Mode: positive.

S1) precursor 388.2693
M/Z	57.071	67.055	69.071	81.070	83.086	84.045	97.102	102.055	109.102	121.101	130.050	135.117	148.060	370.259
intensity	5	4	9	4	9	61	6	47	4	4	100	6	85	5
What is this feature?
Likely formula C20H37NO6 ([M+H]+, ion C20H38NO6+). Likely class: Carboxylic acids and derivatives. Eluted at 325 s.
Peak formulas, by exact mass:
57.071: C4H9+
67.055: C5H7+
69.071: C5H9+
81.070: C6H9+
83.086: C6H11+
84.045: C4H6NO+
97.102: C7H13+
102.055: C4H8NO2+
109.102: C8H13+
121.101: C9H13+
130.050: C5H8NO3+
135.117: C10H15+
148.060: C5H10NO4+
370.259: C20H36NO5+ (H2O lost)

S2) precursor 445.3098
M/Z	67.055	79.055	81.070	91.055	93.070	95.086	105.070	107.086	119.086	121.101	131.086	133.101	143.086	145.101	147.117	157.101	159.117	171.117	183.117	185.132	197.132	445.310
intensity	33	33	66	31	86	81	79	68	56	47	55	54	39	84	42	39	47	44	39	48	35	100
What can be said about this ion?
Best ion formula, uncertain: C31H41O2+. Eluted at 345 s.
Peak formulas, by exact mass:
67.055: C5H7+
79.055: C6H7+
81.070: C6H9+
91.055: C7H7+
93.070: C7H9+
95.086: C7H11+
105.070: C8H9+
107.086: C8H11+
119.086: C9H11+
121.101: C9H13+
131.086: C10H11+
133.101: C10H13+
143.086: C11H11+
145.101: C11H13+
147.117: C11H15+
157.101: C12H13+
159.117: C12H15+
171.117: C13H15+
183.117: C14H15+
185.132: C14H17+
197.132: C15H17+
445.310: precursor

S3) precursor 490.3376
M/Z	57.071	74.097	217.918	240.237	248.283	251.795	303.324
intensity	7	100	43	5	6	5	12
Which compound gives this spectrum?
No confident match or formula. Eluted at 337 s.

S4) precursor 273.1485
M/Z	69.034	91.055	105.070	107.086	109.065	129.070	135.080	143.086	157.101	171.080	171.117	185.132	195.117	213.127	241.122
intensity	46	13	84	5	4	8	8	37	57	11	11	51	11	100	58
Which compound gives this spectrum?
Composition C17H21O3+; not identified further. Eluted at 339 s.
Peak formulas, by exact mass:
69.034: C4H5O+
91.055: C7H7+
105.070: C8H9+
107.086: C8H11+
109.065: C7H9O+
129.070: C10H9+
135.080: C9H11O+
143.086: C11H11+
157.101: C12H13+
171.080: C12H11O+
171.117: C13H15+
185.132: C14H17+ (C3H4O3 lost)
195.117: C15H15+ (C2H6O3 lost)
213.127: C15H17O+ (C2H4O2 lost)
241.122: C16H17O2+ (CH4O lost)

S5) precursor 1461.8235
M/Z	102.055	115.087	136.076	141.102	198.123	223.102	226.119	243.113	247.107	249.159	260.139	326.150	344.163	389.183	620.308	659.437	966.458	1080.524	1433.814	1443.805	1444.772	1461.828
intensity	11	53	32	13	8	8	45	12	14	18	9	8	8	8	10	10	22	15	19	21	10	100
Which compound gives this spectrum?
Level 3: related to the [M+H]+ ion of Plipistatin, CCCCCCCCCCCCCC(O)CC(=O)NC(CCC(=O)O)C(=O)NC(CCCN)C(=O)NC1Cc2ccc(cc2)OC(=O)C(C(C)CC)NC(=O)C(Cc2ccc(O)cc2)NC(=O)C(CCC(N)=O)NC(=O)C2CCCN2C(=O)C(C)NC(=O)C(CCC(=O)O)NC(=O)C(C(C)O)NC1=O, with +CH2 -O (-1.9793 Da). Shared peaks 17, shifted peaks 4. Ion C73H113N12O19+, neutral C73H112N12O19. Treat the relationship as a lead only. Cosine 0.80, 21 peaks. Eluted at 321 s.
Peak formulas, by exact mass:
102.055: C4H8NO2+
115.087: C5H11N2O+
136.076: C8H10NO+
141.102: C7H13N2O+
226.119: C10H16N3O3+
243.113: C14H15N2O2+
247.107: C11H13N5O2+•
249.159: C12H19N5O+•
260.139: C14H18N3O2+
326.150: C18H20N3O3+
1461.828: precursor

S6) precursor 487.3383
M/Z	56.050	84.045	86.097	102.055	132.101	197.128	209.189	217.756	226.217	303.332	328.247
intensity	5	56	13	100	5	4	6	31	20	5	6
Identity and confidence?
Likely formula C25H46N2O7 ([M+H]+, ion C25H47N2O7+). Likely class: Carboxylic acids and derivatives. Eluted at 335 s.
Peak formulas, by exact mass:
56.050: C3H6N+
84.045: C4H6NO+
86.097: C5H12N+
102.055: C4H8NO2+
132.101: C6H14NO2+
226.217: C14H28NO+
Structure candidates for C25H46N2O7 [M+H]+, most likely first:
Gageotetrin A, CCC(C)CCCCCCCC(O)CC(=O)NC(CCC(=O)O)C(=O)NC(CC(C)C)C(=O)O: 13%
CCCCCCCCCCCC(O)CC(=O)NC(CCC(=O)O)C(=O)NC(CC(C)C)C(=O)O (in silico): 6%
CCCCCCCCCCCC(O)CC(=O)NC(CCC(=O)O)C(=O)NC(C(=O)O)C(C)CC (in silico): 3%
not listed: 78%

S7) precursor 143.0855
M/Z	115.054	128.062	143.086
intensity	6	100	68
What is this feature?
Composition C11H11+; not identified further. Eluted at 341 s.
Peak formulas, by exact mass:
115.054: C9H7+ (C2H4 lost)
128.062: C10H8+•
143.086: precursor

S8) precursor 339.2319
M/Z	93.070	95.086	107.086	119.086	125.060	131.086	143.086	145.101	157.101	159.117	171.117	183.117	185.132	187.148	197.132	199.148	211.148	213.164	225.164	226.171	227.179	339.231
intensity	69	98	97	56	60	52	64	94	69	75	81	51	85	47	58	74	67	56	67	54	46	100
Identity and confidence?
Composition C23H31O2+; not identified further. Eluted at 336 s.
Peak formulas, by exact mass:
93.070: C7H9+
95.086: C7H11+
107.086: C8H11+
119.086: C9H11+
125.060: C7H9O2+
131.086: C10H11+
143.086: C11H11+
145.101: C11H13+
157.101: C12H13+
159.117: C12H15+
171.117: C13H15+
183.117: C14H15+
185.132: C14H17+
187.148: C14H19+
197.132: C15H17+
199.148: C15H19+
211.148: C16H19+
213.164: C16H21+
225.164: C17H21+
226.171: C17H22+•
227.179: C17H23+
339.231: precursor

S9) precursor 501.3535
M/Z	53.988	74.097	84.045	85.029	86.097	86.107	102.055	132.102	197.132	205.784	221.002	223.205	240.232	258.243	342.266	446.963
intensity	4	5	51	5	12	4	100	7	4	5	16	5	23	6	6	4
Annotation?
Likely formula C26H48N2O7 ([M+H]+, ion C26H49N2O7+). Likely class: Carboxylic acids and derivatives. Eluted at 343 s.
Peak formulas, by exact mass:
74.097: C4H12N+
84.045: C4H6NO+
85.029: C4H5O2+
86.097: C5H12N+
102.055: C4H8NO2+
132.102: C6H14NO2+
197.132: C15H17+
223.205: C15H27O+
240.232: C15H30NO+
258.243: C15H32NO2+

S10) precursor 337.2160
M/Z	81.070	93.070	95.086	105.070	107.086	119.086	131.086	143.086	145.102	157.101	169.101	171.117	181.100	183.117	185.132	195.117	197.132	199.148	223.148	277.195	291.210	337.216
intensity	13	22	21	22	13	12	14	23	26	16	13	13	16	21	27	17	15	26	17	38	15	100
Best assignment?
Composition C23H29O2+; not identified further. Eluted at 346 s.
Peak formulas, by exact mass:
81.070: C6H9+
93.070: C7H9+
95.086: C7H11+
105.070: C8H9+
107.086: C8H11+
119.086: C9H11+
131.086: C10H11+
143.086: C11H11+
145.102: C11H13+
157.101: C12H13+
169.101: C13H13+
171.117: C13H15+
183.117: C14H15+
195.117: C15H15+
197.132: C15H17+
199.148: C15H19+
223.148: C17H19+
277.195: C21H25+ (C2H4O2 lost)
337.216: precursor

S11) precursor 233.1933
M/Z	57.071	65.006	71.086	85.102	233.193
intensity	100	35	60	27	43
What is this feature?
Likely formula C13H28OS ([M+H]+, ion C13H29OS+). Eluted at 342 s.
Peak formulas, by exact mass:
57.071: C4H9+
65.006: CH5OS+
71.086: C5H11+
85.102: C6H13+
233.193: precursor
Structure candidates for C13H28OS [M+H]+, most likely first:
1-methylsulfinyldodecane, CCCCCCCCCCCCS(C)=O: 47%
not listed: 53%

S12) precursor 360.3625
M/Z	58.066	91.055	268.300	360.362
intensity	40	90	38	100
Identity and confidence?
Cetalkonium, CCCCCCCCCCCCCCCC[N+](C)(C)Cc1ccccc1 or a close isomer (C25H46N, [M]+). Likely class: Benzene and substituted derivatives. Eluted at 339 s.
Peak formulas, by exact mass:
58.066: C3H8N+
91.055: C7H7+
268.300: C18H38N+ (C7H8 lost)
360.362: precursor
Structure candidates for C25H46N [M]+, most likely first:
Cetalkonium, CCCCCCCCCCCCCCCC[N+](C)(C)Cc1ccccc1: 97%
not listed: 3%

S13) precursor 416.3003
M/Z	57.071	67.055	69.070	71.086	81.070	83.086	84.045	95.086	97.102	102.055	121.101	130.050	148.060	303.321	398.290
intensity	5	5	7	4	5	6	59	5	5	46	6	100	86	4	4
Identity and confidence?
Likely formula C22H41NO6 ([M+H]+, ion C22H42NO6+). Likely class: Carboxylic acids and derivatives. Eluted at 345 s.
Peak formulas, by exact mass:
57.071: C4H9+
67.055: C5H7+
69.070: C5H9+
71.086: C5H11+
81.070: C6H9+
83.086: C6H11+
84.045: C4H6NO+
95.086: C7H11+
97.102: C7H13+
102.055: C4H8NO2+
121.101: C9H13+
130.050: C5H8NO3+
148.060: C5H10NO4+
398.290: C22H40NO5+ (H2O lost)
Structure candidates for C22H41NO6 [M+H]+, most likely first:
CCCCCCCCCCCCCCC(O)CC(=O)NC(CCC(=O)O)C(=O)O (in silico): 19%
not listed: 81%

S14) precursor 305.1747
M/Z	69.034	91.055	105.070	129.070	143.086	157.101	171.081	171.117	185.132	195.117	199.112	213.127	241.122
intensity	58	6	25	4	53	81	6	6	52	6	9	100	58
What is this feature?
Composition C18H25O4+; not identified further. Eluted at 338 s.
Peak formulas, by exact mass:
69.034: C4H5O+
91.055: C7H7+
105.070: C8H9+
129.070: C10H9+
143.086: C11H11+
157.101: C12H13+
171.081: C12H11O+
171.117: C13H15+
185.132: C14H17+
195.117: C15H15+
199.112: C14H15O+
213.127: C15H17O+ (C3H8O3 lost)
241.122: C16H17O2+ (C2H8O2 lost)

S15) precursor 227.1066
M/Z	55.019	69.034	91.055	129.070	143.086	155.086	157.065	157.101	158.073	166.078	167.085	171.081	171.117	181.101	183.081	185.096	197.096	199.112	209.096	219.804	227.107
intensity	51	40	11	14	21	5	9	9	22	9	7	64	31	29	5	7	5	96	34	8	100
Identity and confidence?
Composition C15H15O2+; not identified further. Eluted at 342 s.
Peak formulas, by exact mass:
55.019: C3H3O+
69.034: C4H5O+
91.055: C7H7+
129.070: C10H9+ (C5H6O2 lost)
143.086: C11H11+ (C4H4O2 lost)
155.086: C12H11+ (C3H4O2 lost)
157.065: C11H9O+ (C4H6O lost)
157.101: C12H13+ (C3H2O2 lost)
158.073: C11H10O+•
167.085: C13H11+ (C2H4O2 lost)
171.081: C12H11O+ (C3H4O lost)
171.117: C13H15+ (C2O2 lost)
181.101: C14H13+ (CH2O2 lost)
183.081: C13H11O+ (C2H4O lost)
185.096: C13H13O+ (C2H2O lost)
197.096: C14H13O+ (CH2O lost)
199.112: C14H15O+ (CO lost)
209.096: C15H13O+ (H2O lost)
227.107: precursor

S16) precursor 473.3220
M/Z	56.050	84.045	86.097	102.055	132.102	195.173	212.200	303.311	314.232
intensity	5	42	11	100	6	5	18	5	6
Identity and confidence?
Likely formula C24H44N2O7 ([M+H]+, ion C24H45N2O7+). Likely class: Carboxylic acids and derivatives. Eluted at 320 s.
Peak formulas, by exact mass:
56.050: C3H6N+
84.045: C4H6NO+
86.097: C5H12N+
102.055: C4H8NO2+
132.102: C6H14NO2+
212.200: C13H26NO+
Structure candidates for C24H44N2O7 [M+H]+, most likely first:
CCCCCCCCCCC(O)CC(=O)NC(CCC(=O)O)C(=O)NC(CC(C)C)C(=O)O (in silico): 6%
CCCCCCCCCCC(O)CC(=O)NC(CCC(=O)O)C(=O)NC(C(=O)O)C(C)CC (in silico): 4%
not listed: 90%

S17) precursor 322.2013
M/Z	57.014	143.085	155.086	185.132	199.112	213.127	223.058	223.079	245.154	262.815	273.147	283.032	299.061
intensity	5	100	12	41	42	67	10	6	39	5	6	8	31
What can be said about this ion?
Likely formula C18H24O4 ([M+NH4]+, ion C18H28NO4+). Eluted at 337 s.
Peak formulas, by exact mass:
143.085: C11H11+
155.086: C12H11+
185.132: C14H17+
213.127: C15H17O+
245.154: C16H21O2+ (C2H7NO2 lost)

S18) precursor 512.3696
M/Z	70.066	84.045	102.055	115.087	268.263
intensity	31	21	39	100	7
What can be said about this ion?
Composition C27H50N3O6+; not identified further. Eluted at 339 s.
Peak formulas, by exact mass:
70.066: C4H8N+
84.045: C4H6NO+
102.055: C4H8NO2+
115.087: C5H11N2O+
268.263: C17H34NO+

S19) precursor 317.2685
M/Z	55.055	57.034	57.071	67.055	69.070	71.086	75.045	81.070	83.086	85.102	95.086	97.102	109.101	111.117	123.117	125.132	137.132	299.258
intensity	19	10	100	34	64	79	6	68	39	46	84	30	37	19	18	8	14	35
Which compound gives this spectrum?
Lipid MG 15:0 (C18H36O4, [M+H]+); chains and positions are not fixed. Eluted at 317 s.
Peak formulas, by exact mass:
55.055: C4H7+
57.034: C3H5O+
57.071: C4H9+
67.055: C5H7+
69.070: C5H9+
71.086: C5H11+
75.045: C3H7O2+
81.070: C6H9+
83.086: C6H11+
85.102: C6H13+
95.086: C7H11+
97.102: C7H13+
109.101: C8H13+
111.117: C8H15+
123.117: C9H15+
125.132: C9H17+
137.132: C10H17+
299.258: C18H35O3+ (H2O lost)

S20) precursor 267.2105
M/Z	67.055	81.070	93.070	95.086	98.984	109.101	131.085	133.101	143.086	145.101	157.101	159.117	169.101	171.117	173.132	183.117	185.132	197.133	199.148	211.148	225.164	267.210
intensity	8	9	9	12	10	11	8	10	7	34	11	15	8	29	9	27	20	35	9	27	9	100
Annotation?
Composition C20H27+; not identified further. Eluted at 341 s.
Peak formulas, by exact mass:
67.055: C5H7+
81.070: C6H9+
93.070: C7H9+
95.086: C7H11+
109.101: C8H13+
131.085: C10H11+
133.101: C10H13+
143.086: C11H11+
145.101: C11H13+
157.101: C12H13+
159.117: C12H15+
169.101: C13H13+ (C7H14 lost)
171.117: C13H15+ (C7H12 lost)
173.132: C13H17+ (C7H10 lost)
183.117: C14H15+ (C6H12 lost)
185.132: C14H17+ (C6H10 lost)
197.133: C15H17+ (C5H10 lost)
199.148: C15H19+ (C5H8 lost)
211.148: C16H19+ (C4H8 lost)
225.164: C17H21+ (C3H6 lost)
267.210: precursor

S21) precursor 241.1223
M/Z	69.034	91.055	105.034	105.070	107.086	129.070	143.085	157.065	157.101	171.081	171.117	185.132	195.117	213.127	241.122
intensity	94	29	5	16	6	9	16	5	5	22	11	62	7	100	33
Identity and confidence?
Composition C16H17O2+; not identified further. Eluted at 339 s.
Peak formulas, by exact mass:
69.034: C4H5O+
91.055: C7H7+
105.034: C7H5O+
105.070: C8H9+
107.086: C8H11+
129.070: C10H9+
143.085: C11H11+ (C5H6O2 lost)
157.065: C11H9O+ (C5H8O lost)
157.101: C12H13+ (C4H4O2 lost)
171.081: C12H11O+ (C4H6O lost)
171.117: C13H15+ (C3H2O2 lost)
185.132: C14H17+ (C2O2 lost)
195.117: C15H15+ (CH2O2 lost)
213.127: C15H17O+ (CO lost)
241.122: precursor

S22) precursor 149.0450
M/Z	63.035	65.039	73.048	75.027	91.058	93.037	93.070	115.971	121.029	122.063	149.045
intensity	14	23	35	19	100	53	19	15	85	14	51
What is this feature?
Unassigned. Eluted at 329 s.

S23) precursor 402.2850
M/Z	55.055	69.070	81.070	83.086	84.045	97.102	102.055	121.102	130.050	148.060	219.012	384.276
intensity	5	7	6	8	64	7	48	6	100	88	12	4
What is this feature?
Likely formula C21H39NO6 ([M+H]+, ion C21H40NO6+). Likely class: Carboxylic acids and derivatives. Eluted at 339 s.
Peak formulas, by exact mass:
55.055: C4H7+
69.070: C5H9+
81.070: C6H9+
83.086: C6H11+
84.045: C4H6NO+
97.102: C7H13+
102.055: C4H8NO2+
121.102: C9H13+
130.050: C5H8NO3+
148.060: C5H10NO4+
384.276: C21H38NO5+ (H2O lost)
Structure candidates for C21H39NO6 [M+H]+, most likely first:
3-hydroxyhexadecanoyl glutamic acid, CCCCCCCCCCCCCC(O)CC(=O)NC(CCC(=O)O)C(=O)O (in silico): 11%
2-(16-hydroxyhexadecanoylamino)pentanedioic acid, O=C(O)CCC(NC(=O)CCCCCCCCCCCCCCCO)C(=O)O: 9%
not listed: 80%

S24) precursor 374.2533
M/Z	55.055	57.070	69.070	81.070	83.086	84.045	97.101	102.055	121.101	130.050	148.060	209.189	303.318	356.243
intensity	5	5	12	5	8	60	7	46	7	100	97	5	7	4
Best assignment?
Likely formula C19H35NO6 ([M+H]+, ion C19H36NO6+). Likely class: Carboxylic acids and derivatives. Eluted at 314 s.
Peak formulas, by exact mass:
55.055: C4H7+
57.070: C4H9+
69.070: C5H9+
81.070: C6H9+
83.086: C6H11+
84.045: C4H6NO+
97.101: C7H13+
102.055: C4H8NO2+
121.101: C9H13+
130.050: C5H8NO3+
148.060: C5H10NO4+
356.243: C19H34NO5+ (H2O lost)
Structure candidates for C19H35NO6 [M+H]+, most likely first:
3-hydroxytetradecanoyl glutamic acid, CCCCCCCCCCCC(O)CC(=O)NC(CCC(=O)O)C(=O)O (in silico): 12%
not listed: 88%

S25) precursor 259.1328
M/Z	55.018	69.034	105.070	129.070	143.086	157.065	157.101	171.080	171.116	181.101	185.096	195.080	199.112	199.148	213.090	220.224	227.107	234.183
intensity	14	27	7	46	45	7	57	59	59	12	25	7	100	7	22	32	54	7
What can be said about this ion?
Composition C16H19O3+; not identified further. Eluted at 343 s.
Peak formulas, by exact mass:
55.018: C3H3O+
69.034: C4H5O+
105.070: C8H9+
129.070: C10H9+
143.086: C11H11+
157.065: C11H9O+
157.101: C12H13+
171.080: C12H11O+ (C4H8O2 lost)
171.116: C13H15+ (C3H4O3 lost)
181.101: C14H13+ (C2H6O3 lost)
185.096: C13H13O+ (C3H6O2 lost)
195.080: C14H11O+ (C2H8O2 lost)
199.112: C14H15O+ (C2H4O2 lost)
227.107: C15H15O2+ (CH4O lost)

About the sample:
Organisms in the study include: Botrytis cinerea, Bacillus subtilis
Mass spectrometer: Q Exactive HF
Method: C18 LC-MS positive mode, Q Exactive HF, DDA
Title: Botrytis-Bacillus - Interaction
